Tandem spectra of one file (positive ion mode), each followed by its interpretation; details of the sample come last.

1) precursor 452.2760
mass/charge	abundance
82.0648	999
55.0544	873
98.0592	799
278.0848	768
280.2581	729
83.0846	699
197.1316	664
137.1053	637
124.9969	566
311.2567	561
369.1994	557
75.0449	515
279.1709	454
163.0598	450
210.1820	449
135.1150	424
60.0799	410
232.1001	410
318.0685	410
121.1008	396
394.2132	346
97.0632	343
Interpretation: Fragments are those of a lysophosphatidylethanolamine. Mass fits LPE 16:1, C21H42NO7P, as [M+H]+. RT 1.3 min.
Peak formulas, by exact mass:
55.0544 C4H7+
82.0648 C5H8N+
83.0846 C6H11+
98.0592 C5H8NO+
121.1008 C9H13+
197.1316 C15H17+
279.1709 C13H28O4P+
311.2567 C19H35O3+

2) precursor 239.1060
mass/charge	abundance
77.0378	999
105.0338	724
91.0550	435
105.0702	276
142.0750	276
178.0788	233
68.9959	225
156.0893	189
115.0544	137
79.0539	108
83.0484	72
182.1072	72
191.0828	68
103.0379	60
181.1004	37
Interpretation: The ion is C16H15O2+. (p = 0.93). RT 1.3 min.
Peak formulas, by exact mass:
68.9959 C3HO2+
77.0378 C6H5+
79.0539 C6H7+
83.0484 C5H7O+
105.0338 C7H5O+
105.0702 C8H9+
115.0544 C9H7+

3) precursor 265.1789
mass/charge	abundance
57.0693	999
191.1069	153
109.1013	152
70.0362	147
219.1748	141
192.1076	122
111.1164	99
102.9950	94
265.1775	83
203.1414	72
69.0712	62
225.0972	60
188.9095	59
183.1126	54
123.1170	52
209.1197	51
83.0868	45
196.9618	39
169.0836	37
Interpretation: Likely formula C16H24O3 ([M+H]+, ion C16H25O3+). (p = 0.90). RT 1.4 min.
Candidates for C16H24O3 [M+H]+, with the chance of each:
0.16 2-(3,5-ditert-butyl-4-hydroxyphenyl)acetic acid, CC(C)(C)c1cc(CC(=O)O)cc(C(C)(C)C)c1O
0.03 1-(3,5-ditert-butyl-4-hydroxyphenyl)-2-hydroxyethanone, CC(C)(C)c1cc(C(=O)CO)cc(C(C)(C)C)c1O (in silico)
0.81 other
Peak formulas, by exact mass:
57.0693 C4H9+
109.1013 C8H13+
111.1164 C8H15+
123.1170 C9H15+
191.1069 C12H15O2+ (C4H10O lost)
203.1414 C14H19O+ (C2H6O2 lost)
219.1748 C15H23O+ (CH2O2 lost)
265.1775 C16H25O3+ (precursor)

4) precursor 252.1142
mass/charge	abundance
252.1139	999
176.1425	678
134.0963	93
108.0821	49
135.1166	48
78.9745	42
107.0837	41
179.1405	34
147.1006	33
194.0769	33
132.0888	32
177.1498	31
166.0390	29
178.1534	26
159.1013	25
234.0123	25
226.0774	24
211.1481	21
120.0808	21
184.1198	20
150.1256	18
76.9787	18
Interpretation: The ion is C14H19ClNO+. Possibly formed in the source. (p = 0.98). RT 1.6 min.
Peak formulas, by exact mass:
134.0963 C9H12N+
135.1166 C10H15+
176.1425 C12H18N+ (C2HClO lost)
252.1139 C14H19ClNO+ (precursor)

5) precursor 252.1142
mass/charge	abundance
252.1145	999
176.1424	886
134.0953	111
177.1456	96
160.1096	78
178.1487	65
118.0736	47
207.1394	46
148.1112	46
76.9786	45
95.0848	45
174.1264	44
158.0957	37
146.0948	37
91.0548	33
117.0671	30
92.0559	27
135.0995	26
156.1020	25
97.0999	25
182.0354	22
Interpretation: The ion is C14H19ClNO+. Possibly formed in the source. (p = 0.98). RT 1.6 min.
Peak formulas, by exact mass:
76.9786 C2H2ClO+
95.0848 C7H11+
134.0953 C9H12N+
148.1112 C10H14N+
158.0957 C11H12N+ (C3H7ClO lost)
174.1264 C12H16N+ (C2H3ClO lost)
176.1424 C12H18N+ (C2HClO lost)
252.1145 C14H19ClNO+ (precursor)

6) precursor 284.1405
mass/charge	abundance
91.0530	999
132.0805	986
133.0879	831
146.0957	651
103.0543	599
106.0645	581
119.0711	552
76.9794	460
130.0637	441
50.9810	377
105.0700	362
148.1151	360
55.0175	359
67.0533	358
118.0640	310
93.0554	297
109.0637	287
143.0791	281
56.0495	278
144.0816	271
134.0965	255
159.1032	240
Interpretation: Tentative: Metolachlor (C15H22ClNO2, [M+H]+), CCc1cccc(C)c1N(C(=O)CCl)C(C)COC, or a close isomer. RT 1.6 min.
Peak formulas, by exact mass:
76.9794 C2H2ClO+
91.0530 C7H7+
103.0543 C8H7+
105.0700 C8H9+
106.0645 C7H8N+
109.0637 C7H9O+
118.0640 C8H8N+
130.0637 C9H8N+
132.0805 C9H10N+
134.0965 C9H12N+
146.0957 C10H12N+
159.1032 C11H13N+•

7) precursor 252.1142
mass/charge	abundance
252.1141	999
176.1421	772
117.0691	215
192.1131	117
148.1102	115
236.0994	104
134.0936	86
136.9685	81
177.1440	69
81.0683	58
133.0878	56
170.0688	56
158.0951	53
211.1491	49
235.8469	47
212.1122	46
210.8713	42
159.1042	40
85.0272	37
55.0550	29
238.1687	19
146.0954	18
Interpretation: The ion is C14H19ClNO+. Possibly formed in the source. (p = 0.98). RT 1.6 min.
Peak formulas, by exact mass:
117.0691 C9H9+
158.0951 C11H12N+ (C3H7ClO lost)
176.1421 C12H18N+ (C2HClO lost)
252.1141 C14H19ClNO+ (precursor)

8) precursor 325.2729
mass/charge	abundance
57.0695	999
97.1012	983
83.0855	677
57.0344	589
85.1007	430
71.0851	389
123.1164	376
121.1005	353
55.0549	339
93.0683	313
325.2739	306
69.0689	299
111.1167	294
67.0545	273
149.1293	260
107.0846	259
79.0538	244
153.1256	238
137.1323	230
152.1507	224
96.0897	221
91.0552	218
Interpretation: Tentative composition C20H37O3+. (p = 0.78). RT 1.7 min.
Peak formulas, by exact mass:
55.0549 C4H7+
57.0695 C4H9+
67.0545 C5H7+
69.0689 C5H9+
71.0851 C5H11+
79.0538 C6H7+
83.0855 C6H11+
85.1007 C6H13+
97.1012 C7H13+
107.0846 C8H11+
111.1167 C8H15+
121.1005 C9H13+
123.1164 C9H15+
137.1323 C10H17+
325.2739 C20H37O3+ (precursor)

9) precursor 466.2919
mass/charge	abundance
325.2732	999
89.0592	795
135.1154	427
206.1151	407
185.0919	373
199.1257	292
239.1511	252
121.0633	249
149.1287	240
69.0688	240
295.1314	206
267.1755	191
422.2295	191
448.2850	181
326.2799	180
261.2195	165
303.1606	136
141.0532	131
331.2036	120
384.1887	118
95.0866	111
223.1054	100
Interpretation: Lipid: LPE 17:1 (C22H44NO7P, [M+H]+). RT 1.8 min.
Peak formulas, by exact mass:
69.0688 C5H9+
89.0592 C4H9O2+
135.1154 C10H15+
141.0532 C7H9O3+
239.1511 C13H21NO3+•
325.2732 C20H37O3+
331.2036 C17H32O4P+
422.2295 C19H37NO7P+ (C3H8 lost)

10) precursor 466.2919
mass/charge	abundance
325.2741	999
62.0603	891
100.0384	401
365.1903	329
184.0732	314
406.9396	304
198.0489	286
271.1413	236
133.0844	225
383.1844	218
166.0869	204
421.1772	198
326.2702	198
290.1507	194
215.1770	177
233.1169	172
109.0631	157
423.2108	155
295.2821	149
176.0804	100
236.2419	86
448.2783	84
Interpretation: The ion is C22H45NO7P+. Likely class: Glycerophospholipids. (p = 0.93). RT 1.9 min.
Peak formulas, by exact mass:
62.0603 C2H8NO+
100.0384 C4H6NO2+
184.0732 C5H15NO4P+
233.1169 C14H17O3+
290.1507 C13H25NO4P+
325.2741 C20H37O3+
448.2783 C22H43NO6P+ (H2O lost)

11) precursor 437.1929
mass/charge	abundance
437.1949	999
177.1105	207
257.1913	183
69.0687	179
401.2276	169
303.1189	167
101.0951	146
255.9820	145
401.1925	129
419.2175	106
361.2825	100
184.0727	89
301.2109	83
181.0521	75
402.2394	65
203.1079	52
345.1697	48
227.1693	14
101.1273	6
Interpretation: No confident match or formula. RT 2.1 min.

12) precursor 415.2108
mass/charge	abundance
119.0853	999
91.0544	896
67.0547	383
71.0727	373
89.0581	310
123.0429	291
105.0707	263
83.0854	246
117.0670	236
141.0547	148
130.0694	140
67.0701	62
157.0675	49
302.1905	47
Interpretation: The ion is C24H31O6+. (p = 0.91). RT 2.1 min.
Candidates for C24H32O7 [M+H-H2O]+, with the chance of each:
0.16 Schizandrin, COc1cc2c(c(OC)c1OC)-c1c(cc(OC)c(OC)c1OC)CC(C)(O)C(C)C2
0.84 other
Peak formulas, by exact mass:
67.0547 C5H7+
83.0854 C6H11+
91.0544 C7H7+
119.0853 C9H11+
123.0429 C7H7O2+
141.0547 C7H9O3+

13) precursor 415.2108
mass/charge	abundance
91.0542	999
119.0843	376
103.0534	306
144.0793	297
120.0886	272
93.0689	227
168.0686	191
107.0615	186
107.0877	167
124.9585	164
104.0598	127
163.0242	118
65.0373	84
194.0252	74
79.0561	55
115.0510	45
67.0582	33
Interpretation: The ion is C24H31O6+. (p = 0.91). RT 2.2 min.
Candidates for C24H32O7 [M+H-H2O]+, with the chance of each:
0.30 Schizandrin, COc1cc2c(c(OC)c1OC)-c1c(cc(OC)c(OC)c1OC)CC(C)(O)C(C)C2
0.70 other
Peak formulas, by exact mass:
91.0542 C7H7+
93.0689 C7H9+
103.0534 C8H7+
119.0843 C9H11+

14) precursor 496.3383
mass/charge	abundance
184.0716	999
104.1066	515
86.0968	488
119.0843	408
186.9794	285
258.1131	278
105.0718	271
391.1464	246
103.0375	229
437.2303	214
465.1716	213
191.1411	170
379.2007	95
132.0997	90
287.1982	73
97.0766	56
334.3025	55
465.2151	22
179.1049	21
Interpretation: [M+H]+ of LPC 16:0, C24H50NO7P (rule-based lipid annotation). RT 2.3 min.
Peak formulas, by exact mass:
86.0968 C5H12N+
104.1066 C5H14NO+
119.0843 C9H11+
184.0716 C5H15NO4P+

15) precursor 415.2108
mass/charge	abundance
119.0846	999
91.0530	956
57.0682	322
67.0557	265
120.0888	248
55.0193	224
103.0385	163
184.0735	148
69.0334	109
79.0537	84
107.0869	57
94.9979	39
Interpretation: The ion is C24H31O6+. (p = 0.91). RT 2.6 min.
Candidates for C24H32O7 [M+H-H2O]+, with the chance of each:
0.30 Schizandrin, COc1cc2c(c(OC)c1OC)-c1c(cc(OC)c(OC)c1OC)CC(C)(O)C(C)C2
0.70 other
Peak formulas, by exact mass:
69.0334 C4H5O+
79.0537 C6H7+
91.0530 C7H7+
103.0385 C4H7O3+
119.0846 C9H11+

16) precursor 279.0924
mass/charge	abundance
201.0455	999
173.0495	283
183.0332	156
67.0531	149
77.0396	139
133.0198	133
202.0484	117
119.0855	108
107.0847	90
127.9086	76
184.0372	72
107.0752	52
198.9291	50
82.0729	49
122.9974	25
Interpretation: Triphenylphosphine oxide, O=P(c1ccccc1)(c1ccccc1)c1ccccc1; C18H15OP, [M+H]+. No standard was run. (p = 0.94). RT 2.6 min.
Candidates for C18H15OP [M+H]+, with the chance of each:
0.94 Triphenylphosphine oxide, O=P(c1ccccc1)(c1ccccc1)c1ccccc1
0.06 other
Peak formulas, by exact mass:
201.0455 C12H10OP+ (*P(=O)(c1ccccc1)c1ccccc1)

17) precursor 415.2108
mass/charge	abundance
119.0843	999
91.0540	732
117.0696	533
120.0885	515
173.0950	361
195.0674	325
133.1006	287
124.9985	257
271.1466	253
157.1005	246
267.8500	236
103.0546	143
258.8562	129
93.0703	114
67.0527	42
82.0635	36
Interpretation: The ion is C24H31O6+. (p = 0.91). RT 2.8 min.
Peak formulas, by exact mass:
91.0540 C7H7+
93.0703 C7H9+
103.0546 C8H7+
117.0696 C9H9+
119.0843 C9H11+
133.1006 C10H13+
157.1005 C12H13+
173.0950 C12H13O+
271.1466 C21H19+

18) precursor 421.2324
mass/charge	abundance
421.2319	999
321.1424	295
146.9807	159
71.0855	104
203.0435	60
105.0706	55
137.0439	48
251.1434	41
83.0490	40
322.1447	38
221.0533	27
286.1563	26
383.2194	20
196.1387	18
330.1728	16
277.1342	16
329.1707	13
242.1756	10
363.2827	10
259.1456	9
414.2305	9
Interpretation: [M+Na]+ of C18H39O7P: Tri(butoxyethyl)phosphate, CCCCOCCOP(=O)(OCCOCCCC)OCCOCCCC, or an isomer much like it. (p = 0.98). RT 3.4 min.
Candidates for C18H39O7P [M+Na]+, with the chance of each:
0.51 Tri(butoxyethyl)phosphate, CCCCOCCOP(=O)(OCCOCCCC)OCCOCCCC
0.49 other
Peak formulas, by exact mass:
71.0855 C5H11+
83.0490 C5H7O+
146.9807 C2H5NaO4P+
203.0435 C6H13NaO4P+
221.0533 C6H15NaO5P+
321.1424 C12H27NaO6P+
329.1707 C13H30O7P+ (C5H9Na lost)
383.2194 C17H36O7P+ (CH3Na lost)
421.2319 C18H39NaO7P+ (precursor)

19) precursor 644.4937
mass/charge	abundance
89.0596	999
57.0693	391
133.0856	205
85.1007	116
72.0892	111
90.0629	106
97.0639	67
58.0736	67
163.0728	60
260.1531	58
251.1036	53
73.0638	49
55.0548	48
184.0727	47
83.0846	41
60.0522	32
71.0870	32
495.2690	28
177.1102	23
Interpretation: Likely formula C32H66O11 ([M+NH4]+, ion C32H70NO11+). Likely class: Organooxygen compounds. (p = 0.94). RT 3.5 min.
Candidates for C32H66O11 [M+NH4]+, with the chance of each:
0.52 CCCCCCCCCCCCOCCOCCOCCOCCOCCOCCOCCOCCOCCOCCO
0.48 other
Peak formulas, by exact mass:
55.0548 C4H7+
57.0693 C4H9+
73.0638 C4H9O+
83.0846 C6H11+
85.1007 C6H13+
89.0596 C4H9O2+
97.0639 C6H9O+
133.0856 C6H13O3+

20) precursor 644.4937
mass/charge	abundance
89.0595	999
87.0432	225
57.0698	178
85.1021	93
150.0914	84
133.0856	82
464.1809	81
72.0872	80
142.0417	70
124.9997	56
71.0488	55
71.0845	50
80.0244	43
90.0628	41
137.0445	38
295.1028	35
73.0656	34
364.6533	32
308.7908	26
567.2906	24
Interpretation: Likely formula C32H66O11 ([M+NH4]+, ion C32H70NO11+). Likely class: Organooxygen compounds. (p = 0.93). RT 3.5 min.
Candidates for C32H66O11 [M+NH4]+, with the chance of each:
0.57 CCCCCCCCCCCCOCCOCCOCCOCCOCCOCCOCCOCCOCCOCCO
0.43 other
Peak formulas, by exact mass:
57.0698 C4H9+
71.0488 C4H7O+
71.0845 C5H11+
87.0432 C4H7O2+
89.0595 C4H9O2+
133.0856 C6H13O3+
150.0914 C9H12NO+

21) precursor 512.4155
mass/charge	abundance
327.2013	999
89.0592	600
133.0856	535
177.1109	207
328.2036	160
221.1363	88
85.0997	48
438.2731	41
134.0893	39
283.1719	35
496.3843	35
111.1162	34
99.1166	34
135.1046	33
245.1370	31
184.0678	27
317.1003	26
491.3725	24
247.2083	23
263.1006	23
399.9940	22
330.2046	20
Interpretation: Likely formula C26H54O8 ([M+NH4]+, ion C26H58NO8+). (p = 0.92). RT 3.6 min.
Candidates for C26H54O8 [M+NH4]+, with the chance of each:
0.28 Dodecylheptaglycol, CCCCCCCCCCCCOCCOCCOCCOCCOCCOCCOCCO
0.05 CCCCCCCCCCC(C)OCCOCCOCCOCCOCCOCCOCCO (in silico)
0.67 other
Peak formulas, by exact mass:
89.0592 C4H9O2+
133.0856 C6H13O3+
177.1109 C8H17O4+
221.1363 C10H21O5+
327.2013 C14H31O8+

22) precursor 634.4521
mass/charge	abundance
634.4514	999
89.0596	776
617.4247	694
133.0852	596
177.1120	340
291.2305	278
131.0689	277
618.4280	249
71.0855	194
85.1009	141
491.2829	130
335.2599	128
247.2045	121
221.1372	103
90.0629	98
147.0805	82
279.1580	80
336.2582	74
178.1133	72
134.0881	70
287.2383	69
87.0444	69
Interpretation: [M+NH4]+ of C33H60O10. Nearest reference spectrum Nonoxynol-9, CCCCCCCCCc1ccc(OCCOCCOCCOCCOCCOCCOCCOCCOCCO)cc1; the fit is partial, so an isomer is as likely. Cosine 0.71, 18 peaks. RT 4.1 min.
Peak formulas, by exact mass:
71.0855 C5H11+
85.1009 C6H13+
87.0444 C4H7O2+
89.0596 C4H9O2+
131.0689 C6H11O3+
133.0852 C6H13O3+
147.0805 C10H11O+
177.1120 C8H17O4+
221.1372 C10H21O5+
247.2045 C17H27O+
291.2305 C19H31O2+
335.2599 C24H33N+•
491.2829 C24H43O10+
617.4247 C33H61O10+ (NH3 lost)
634.4514 C33H64NO10+ (precursor)

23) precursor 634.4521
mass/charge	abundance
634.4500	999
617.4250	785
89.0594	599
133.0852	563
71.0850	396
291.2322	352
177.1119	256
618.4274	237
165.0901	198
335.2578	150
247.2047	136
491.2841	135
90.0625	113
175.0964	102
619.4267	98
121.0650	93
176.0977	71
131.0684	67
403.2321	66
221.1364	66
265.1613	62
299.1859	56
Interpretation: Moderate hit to Nonoxynol-9, C(COc1ccc(CCCCCCCCC)cc1)OCCOCCOCCOCCOCCOCCOCCOCCO; C33H60O10 as [M+NH4]+. The formula is firmer than the structure. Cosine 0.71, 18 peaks. RT 4.2 min.
Peak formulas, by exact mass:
71.0850 C5H11+
89.0594 C4H9O2+
121.0650 C8H9O+
133.0852 C6H13O3+
165.0901 C10H13O2+
175.0964 C8H15O4+
177.1119 C8H17O4+
221.1364 C10H21O5+
247.2047 C17H27O+
291.2322 C19H31O2+
335.2578 C21H35O3+
491.2841 C24H43O10+
617.4250 C33H61O10+ (NH3 lost)
634.4500 C33H64NO10+ (precursor)

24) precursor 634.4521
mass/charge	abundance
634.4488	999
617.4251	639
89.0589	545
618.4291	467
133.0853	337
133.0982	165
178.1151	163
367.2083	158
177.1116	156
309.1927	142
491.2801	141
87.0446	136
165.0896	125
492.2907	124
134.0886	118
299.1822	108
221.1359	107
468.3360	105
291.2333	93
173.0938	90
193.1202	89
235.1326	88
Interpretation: The ion is C33H64NO10+. (p = 1.00). RT 4.4 min.
Peak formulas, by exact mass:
87.0446 C4H7O2+
89.0589 C4H9O2+
133.0853 C6H13O3+
165.0896 C10H13O2+
177.1116 C8H17O4+
235.1326 C14H19O3+
309.1927 C17H27NO4+•
617.4251 C33H61O10+ (NH3 lost)
634.4488 C33H64NO10+ (precursor)

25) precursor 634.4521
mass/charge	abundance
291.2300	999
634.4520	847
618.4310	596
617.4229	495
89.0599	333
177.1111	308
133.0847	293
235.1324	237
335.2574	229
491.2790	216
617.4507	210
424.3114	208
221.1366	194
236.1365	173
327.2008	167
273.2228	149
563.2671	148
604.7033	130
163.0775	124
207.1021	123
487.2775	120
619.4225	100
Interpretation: The ion is C33H64NO10+. (p = 0.96). RT 4.4 min.
Peak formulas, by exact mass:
89.0599 C4H9O2+
133.0847 C6H13O3+
177.1111 C8H17O4+
221.1366 C10H21O5+
235.1324 C14H19O3+
291.2300 C19H31O2+
327.2008 C14H31O8+
335.2574 C21H35O3+
617.4229 C33H61O10+ (NH3 lost)
634.4520 C33H64NO10+ (precursor)

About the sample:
Organism: Tunicata
Instrument: 6545 Q-TOF LC/MS
Preparation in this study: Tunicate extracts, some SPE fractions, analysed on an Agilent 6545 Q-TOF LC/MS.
Method: Agilent 6545 Q-TOF LC/MS
Material: tunicate
Title: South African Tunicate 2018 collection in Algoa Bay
